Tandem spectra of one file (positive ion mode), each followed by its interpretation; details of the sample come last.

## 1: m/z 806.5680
60.0815 : 62 C3H10N+ / 86.0968 : 309 C5H12N+ / 124.9999 : 188 C2H6O4P+ / 184.0732 : 999 C5H15NO4P+ / 185.0767 : 43
Annotation?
[M+H]+ of PC 38:6, C46H80NO8P (rule-based lipid annotation). Observed at 4.5 min.

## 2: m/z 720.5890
60.0814 : 53 C3H10N+ / 86.0968 : 280 C5H12N+ / 124.9998 : 193 C2H6O4P+ / 184.0732 : 999 C5H15NO4P+ / 185.0767 : 48
Annotation?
ether phosphatidylcholine; PC O-32:0; C40H82NO7P; [M+H]+. Observed at 4.5 min.

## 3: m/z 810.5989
60.0814 : 60 C3H10N+ / 86.0968 : 303 C5H12N+ / 124.9998 : 220 C2H6O4P+ / 184.0732 : 999 C5H15NO4P+ / 185.0767 : 45
Which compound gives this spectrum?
Level 3: PC 38:4 | C46H84NO8P | [M+H]+. Observed at 4.6 min.

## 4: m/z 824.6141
60.0815 : 51 C3H10N+ / 86.0969 : 310 C5H12N+ / 124.9999 : 197 C2H6O4P+ / 184.0732 : 999 C5H15NO4P+ / 185.0768 : 49
What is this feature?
The ion is C47H87NO8P+. Observed at 4.6 min.

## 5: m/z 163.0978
54.0346 : 967 C3H4N+ / 56.0502 : 111 C3H6N+ / 60.0814 : 163 / 68.0500 : 73 C4H6N+ / 81.0452 : 743 C4H5N2+ / 82.0530 : 720 / 83.0244 : 117 / 83.0608 : 136 C4H7N2+ / 84.0448 : 305 / 85.0289 : 102 / 95.0607 : 157 C5H7N2+ / 102.0915 : 74 / 103.0392 : 219 / 105.0701 : 127 / 116.0707 : 163 / 118.0653 : 77 / 120.0559 : 174 C6H6N3+ / 121.0639 : 246 C6H7N3+• / 122.0714 : 999 C6H8N3+ / 123.0554 : 136 / 123.0794 : 534 C6H9N3+• / 124.0875 : 87 C6H10N3+ / 130.0498 : 82 / 136.0867 : 251 C7H10N3+ / 140.0818 : 249 / 146.0813 : 130 / 161.0820 : 143 / 163.0977 : 906 precursor
Annotation?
The ion is C8H11N4+. Observed at 4.6 min.

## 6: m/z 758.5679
60.0814 : 61 C3H10N+ / 86.0968 : 293 C5H12N+ / 124.9998 : 203 C2H6O4P+ / 184.0732 : 999 C5H15NO4P+
What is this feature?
Fragments are those of a phosphatidylcholine. Mass fits PC 34:2, C42H80NO8P, as [M+H]+. Sum composition; the individual chains are not resolved. Observed at 4.5 min.

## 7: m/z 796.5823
60.0815 : 62 C3H10N+ / 67.0548 : 55 C5H7+ / 81.0704 : 41 C6H9+ / 86.0968 : 302 C5H12N+ / 91.0546 : 43 C7H7+ / 124.9998 : 218 C2H6O4P+ / 184.0732 : 999 C5H15NO4P+ / 185.0769 : 51 / 653.5444 : 42 / 655.5638 : 56
Annotation?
The ion is C45H83NO8P+. Likely class: Glycerophospholipids. Observed at 4.6 min.

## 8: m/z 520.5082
56.0502 : 40 C3H6N+ / 82.0656 : 158 C5H8N+ / 252.2682 : 75 C17H34N+ / 264.2680 : 999 C18H34N+ / 265.2713 : 178 / 282.2784 : 93 / 520.5087 : 92 precursor
What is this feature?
Fragments are those of a ceramide. Mass fits Cer 18:1;O2/16:0, C34H67NO3, as [M+H-H2O]+. Observed at 4.5 min.

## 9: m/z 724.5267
55.0550 : 191 C4H7+ / 57.0342 : 97 C3H5O+ / 57.0706 : 130 C4H9+ / 67.0548 : 510 C5H7+ / 69.0705 : 193 C5H9+ / 79.0548 : 387 C6H7+ / 81.0704 : 417 C6H9+ / 86.0968 : 325 C5H12N+ / 91.0546 : 426 C7H7+ / 93.0703 : 328 C7H9+ / 95.0858 : 364 C7H11+ / 97.0651 : 105 C6H9O+ / 105.0701 : 248 C8H9+ / 107.0856 : 151 C8H11+ / 109.1013 : 115 C8H13+ / 119.0857 : 252 C9H11+ / 121.1013 : 134 C9H13+ / 124.9998 : 180 C2H6O4P+ / 131.0854 : 102 C10H11+ / 133.1013 : 131 C10H13+ / 184.0732 : 939 C5H15NO4P+ / 185.0770 : 313 / 186.0778 : 168 / 266.2840 : 166 C18H36N+ / 292.2988 : 142 / 361.2730 : 999 C23H37O3+ / 362.2766 : 260 / 364.2605 : 420 C18H39NO4P+
What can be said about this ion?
The ion is C41H75NO7P+. Likely class: Glycerophospholipids. Observed at 4.5 min.

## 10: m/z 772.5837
57.0706 : 50 C4H9+ / 60.0814 : 62 C3H10N+ / 67.0548 : 67 C5H7+ / 81.0704 : 62 C6H9+ / 86.0968 : 290 C5H12N+ / 95.0859 : 60 C7H11+ / 124.9999 : 195 C2H6O4P+ / 184.0732 : 999 C5H15NO4P+ / 630.5495 : 55 C40H72NO4+ / 631.5648 : 87 C41H75O4+
Best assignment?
The ion is C43H83NO8P+. Observed at 4.5 min.

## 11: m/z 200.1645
55.0550 : 49 C4H7+ / 56.0502 : 67 C3H6N+ / 66.0343 : 68 C4H4N+ / 69.0704 : 266 C5H9+ / 70.0657 : 129 C4H8N+ / 71.0861 : 204 C5H11+ / 72.0813 : 54 C4H10N+ / 74.0969 : 83 C4H12N+ / 81.0341 : 76 C5H5O+ / 84.0813 : 61 C5H10N+ / 86.0969 : 666 C5H12N+ / 88.0396 : 195 C3H6NO2+ / 91.0545 : 57 C7H7+ / 93.0451 : 45 / 98.0967 : 168 C6H12N+ / 111.0443 : 47 / 112.1123 : 73 C7H14N+ / 118.0398 : 55 / 120.0557 : 89 / 154.0861 : 137 / 154.1589 : 999 C10H20N+ / 155.1621 : 89 / 159.0664 : 46 / 160.0746 : 79 / 161.0821 : 259 / 179.0922 : 67 / 182.1175 : 67 / 200.1644 : 792 precursor
Best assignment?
C11H22NO2+; most likely C11H21NO2 as [M+H]+. No structure assigned. Observed at 4.6 min.

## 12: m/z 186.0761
55.0549 : 106 C4H7+ / 56.0502 : 157 C3H6N+ / 57.0706 : 153 C4H9+ / 69.0705 : 129 C5H9+ / 70.0657 : 326 C4H8N+ / 72.0813 : 416 C4H10N+ / 84.0448 : 246 C4H6NO+ / 84.0812 : 235 C5H10N+ / 85.0288 : 999 C4H5O2+ / 86.0968 : 320 C5H12N+ / 88.0221 : 84 / 98.0604 : 111 C5H8NO+ / 102.0553 : 166 C4H8NO2+ / 114.0551 : 912 C5H8NO2+ / 114.9564 : 158 / 115.9644 : 100 / 116.9720 : 239 / 117.9798 : 150 / 118.9676 : 88 / 126.0550 : 851 C6H8NO2+ / 128.0707 : 86 C6H10NO2+ / 139.9877 : 101 / 140.0705 : 190 C7H10NO2+ / 140.1433 : 919 / 142.1227 : 99 / 144.0652 : 82 C6H10NO3+ / 184.1330 : 284 / 186.0760 : 268 precursor
Annotation?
The ion is C8H12NO4+. Observed at 4.6 min.

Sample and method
Sample origin: Mus musculus
MS platform: Q Exactive Plus
Study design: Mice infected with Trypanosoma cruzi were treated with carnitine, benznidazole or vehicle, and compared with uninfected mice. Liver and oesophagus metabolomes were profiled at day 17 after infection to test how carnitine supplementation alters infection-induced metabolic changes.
Sample: method: C8 column, positive mode, Q Exactive Plus; treatment: infected, vehicle (water); health: acute Chagas disease; strain: C3H/HeJ; time: 17 days after infection; material: liver
Title: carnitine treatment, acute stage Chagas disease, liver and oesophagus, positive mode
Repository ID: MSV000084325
